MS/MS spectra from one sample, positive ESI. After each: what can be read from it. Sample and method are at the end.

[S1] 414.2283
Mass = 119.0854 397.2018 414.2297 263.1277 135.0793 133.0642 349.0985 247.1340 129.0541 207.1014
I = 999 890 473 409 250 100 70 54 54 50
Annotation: Composition C24H32NO5+; not identified further. Observed at 1.0 min.
Peak assignments: 119.0854 C9H11+; 129.0541 C6H9O3+; 133.0642 C9H9O+; 135.0793 C9H11O+; 207.1014 C12H15O3+; 247.1340 C15H19O3+; 263.1277 C15H19O4+; 397.2018 C24H29O5+; 414.2297 C24H32NO5+ precursor

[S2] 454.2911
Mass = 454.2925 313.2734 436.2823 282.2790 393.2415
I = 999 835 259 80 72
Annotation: Level 3: LPE 16:0 | C21H44NO7P | [M+H]+. Branching and the place of the chain on the backbone are not determined. Observed at 1.7 min.
Peak assignments: 282.2790 C18H36NO+; 313.2734 C19H37O3+; 393.2415 C19H38O6P+; 436.2823 C21H43NO6P+; 454.2925 C21H45NO7P+ precursor

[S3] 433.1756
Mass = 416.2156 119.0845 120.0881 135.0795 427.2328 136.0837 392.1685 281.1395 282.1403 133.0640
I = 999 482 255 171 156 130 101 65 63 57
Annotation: Not annotated. Observed at 1.1 min.

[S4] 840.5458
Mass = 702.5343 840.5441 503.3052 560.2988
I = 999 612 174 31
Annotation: Unknown. Observed at 1.9 min.

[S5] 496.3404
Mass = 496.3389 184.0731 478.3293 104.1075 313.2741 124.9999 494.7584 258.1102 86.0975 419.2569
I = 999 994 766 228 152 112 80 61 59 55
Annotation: Lipid: LPC 16:0 (C24H50NO7P, [M+H]+). The spectrum gives chain length, not branching or attachment site. Observed at 1.6 min.
Peak assignments: 86.0975 C5H12N+; 104.1075 C5H14NO+; 124.9999 C2H6O4P+; 184.0731 C5H15NO4P+; 258.1102 C8H21NO6P+; 313.2741 C19H37O3+; 419.2569 C21H40O6P+; 478.3293 C24H49NO6P+; 496.3389 C24H51NO7P+ precursor

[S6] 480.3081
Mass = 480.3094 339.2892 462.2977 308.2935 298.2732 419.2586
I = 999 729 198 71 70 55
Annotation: Level 3: LPE 18:1 | C23H46NO7P | [M+H]+. Double-bond position and branching are not determined. Observed at 1.9 min.
Peak assignments: 298.2732 C18H36NO2+; 308.2935 C20H38NO+; 339.2892 C21H39O3+; 419.2586 C21H40O6P+; 462.2977 C23H45NO6P+; 480.3094 C23H47NO7P+ precursor

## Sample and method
Run type: pooled QC
Dataset: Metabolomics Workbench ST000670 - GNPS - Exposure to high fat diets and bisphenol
Tags: Metabolomics Workbench, ST000670, MS analysis
